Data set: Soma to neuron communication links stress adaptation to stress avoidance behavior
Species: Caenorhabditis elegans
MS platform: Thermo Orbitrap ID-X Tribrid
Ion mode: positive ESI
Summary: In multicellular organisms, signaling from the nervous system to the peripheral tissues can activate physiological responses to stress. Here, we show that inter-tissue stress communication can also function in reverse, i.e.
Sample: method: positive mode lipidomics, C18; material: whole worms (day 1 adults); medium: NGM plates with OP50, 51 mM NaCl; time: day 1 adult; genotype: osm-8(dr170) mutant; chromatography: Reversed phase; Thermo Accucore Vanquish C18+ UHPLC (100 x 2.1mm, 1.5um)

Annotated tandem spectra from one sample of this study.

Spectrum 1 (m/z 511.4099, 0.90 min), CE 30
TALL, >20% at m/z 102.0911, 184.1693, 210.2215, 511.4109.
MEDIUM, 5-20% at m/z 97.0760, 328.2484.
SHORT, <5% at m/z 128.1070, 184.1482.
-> Precursor ion composition C29H55N2O5+; no structure assigned.
Peak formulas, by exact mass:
  97.0760 C5H9N2+
  102.0911 C5H12NO+
  128.1070 C7H14NO+
  184.1693 C11H22NO+
  210.2215 C14H28N+
  328.2484 C18H34NO4+
  511.4109 C29H55N2O5+ precursor

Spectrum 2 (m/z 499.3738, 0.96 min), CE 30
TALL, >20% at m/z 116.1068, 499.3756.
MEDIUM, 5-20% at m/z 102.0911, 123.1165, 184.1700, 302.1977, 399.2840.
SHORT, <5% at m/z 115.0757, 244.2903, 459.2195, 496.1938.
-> C27H51N2O6+; most likely C27H50N2O6 as [M+H]+. No structure assigned.
Peak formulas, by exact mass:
  102.0911 C5H12NO+
  115.0757 C6H11O2+
  116.1068 C6H14NO+
  123.1165 C9H15+
  184.1700 C11H22NO+
  399.2840 C21H39N2O5+
  499.3756 C27H51N2O6+ precursor

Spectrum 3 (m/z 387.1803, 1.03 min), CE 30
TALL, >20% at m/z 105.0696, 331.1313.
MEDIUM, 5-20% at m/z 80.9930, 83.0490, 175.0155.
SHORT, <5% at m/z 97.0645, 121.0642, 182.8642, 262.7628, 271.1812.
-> Best ion formula, uncertain: C22H27O6+.
Peak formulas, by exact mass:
  83.0490 C5H7O+
  97.0645 C6H9O+
  105.0696 C8H9+
  121.0642 C8H9O+

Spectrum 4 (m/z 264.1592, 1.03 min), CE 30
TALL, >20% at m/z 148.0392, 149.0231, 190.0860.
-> C15H22NO3+; most likely C15H21NO3 as [M+H]+. No structure assigned.
Peak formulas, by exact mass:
  148.0392 C8H6NO2+
  149.0231 C8H5O3+
  190.0860 C11H12NO2+ (C4H10O lost)

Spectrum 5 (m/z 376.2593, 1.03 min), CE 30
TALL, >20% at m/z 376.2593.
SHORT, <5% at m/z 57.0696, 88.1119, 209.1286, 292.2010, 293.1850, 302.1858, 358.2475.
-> Ion formula C21H34N3O3+; adduct and structure open.
Peak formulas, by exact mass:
  57.0696 C4H9+
  88.1119 C5H14N+
  209.1286 C11H17N2O2+
  292.2010 C16H26N3O2+ (C5H8O lost)
  293.1850 C16H25N2O3+ (C5H9N lost)
  302.1858 C17H24N3O2+ (C4H10O lost)
  358.2475 C21H32N3O2+ (H2O lost)
  376.2593 C21H34N3O3+ precursor

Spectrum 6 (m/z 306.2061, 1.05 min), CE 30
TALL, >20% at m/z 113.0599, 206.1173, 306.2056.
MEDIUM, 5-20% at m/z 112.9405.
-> Ion formula C18H28NO3+; adduct and structure open.
Peak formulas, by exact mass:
  113.0599 C6H9O2+
  206.1173 C12H16NO2+
  306.2056 C18H28NO3+ precursor

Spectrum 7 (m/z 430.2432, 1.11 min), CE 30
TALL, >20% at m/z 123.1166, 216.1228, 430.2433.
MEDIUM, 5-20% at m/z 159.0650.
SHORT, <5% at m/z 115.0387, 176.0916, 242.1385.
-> Ion formula C21H36NO8+; adduct and structure open. Class: Carboxylic acids and derivatives.
Peak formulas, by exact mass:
  115.0387 C5H7O3+
  123.1166 C9H15+
  159.0650 C7H11O4+
  176.0916 C7H14NO4+
  216.1228 C10H18NO4+
  242.1385 C12H20NO4+
  430.2433 C21H36NO8+ precursor

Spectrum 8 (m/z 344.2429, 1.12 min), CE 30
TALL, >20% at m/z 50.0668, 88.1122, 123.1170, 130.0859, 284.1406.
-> Ion formula C18H34NO5+; adduct and structure open.
Peak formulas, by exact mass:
  88.1122 C5H14N+
  123.1170 C9H15+
  130.0859 C6H12NO2+

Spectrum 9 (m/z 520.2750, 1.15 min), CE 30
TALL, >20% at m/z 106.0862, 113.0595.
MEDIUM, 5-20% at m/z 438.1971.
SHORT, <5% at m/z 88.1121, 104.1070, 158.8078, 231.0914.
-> Formula only (level 4): ion C24H42NO11+; adduct uncertain.
Peak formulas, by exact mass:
  113.0595 C6H9O2+
  438.1971 C18H32NO11+ (C6H10 lost)

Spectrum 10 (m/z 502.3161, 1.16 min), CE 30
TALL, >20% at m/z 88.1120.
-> Level 4: C29H44NO6+.

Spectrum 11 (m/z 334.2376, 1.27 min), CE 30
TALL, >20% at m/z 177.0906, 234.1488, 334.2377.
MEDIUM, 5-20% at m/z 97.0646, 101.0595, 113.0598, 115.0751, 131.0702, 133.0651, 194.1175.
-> C20H32NO3+; most likely C20H31NO3 as [M+H]+. No structure assigned.
Peak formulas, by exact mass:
  97.0646 C6H9O+
  101.0595 C5H9O2+
  113.0598 C6H9O2+
  115.0751 C6H11O2+
  131.0702 C6H11O3+
  133.0651 C9H9O+
  177.0906 C11H13O2+
  194.1175 C11H16NO2+
  234.1488 C14H20NO2+
  334.2377 C20H32NO3+ precursor

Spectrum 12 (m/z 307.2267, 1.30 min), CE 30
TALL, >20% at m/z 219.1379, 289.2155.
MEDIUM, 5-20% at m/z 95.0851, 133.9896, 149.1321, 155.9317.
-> C19H31O3+; most likely C19H30O3 as [M+H]+. No structure assigned.
Peak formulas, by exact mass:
  95.0851 C7H11+
  149.1321 C11H17+
  219.1379 C14H19O2+ (C5H12O lost)
  289.2155 C19H29O2+ (H2O lost)
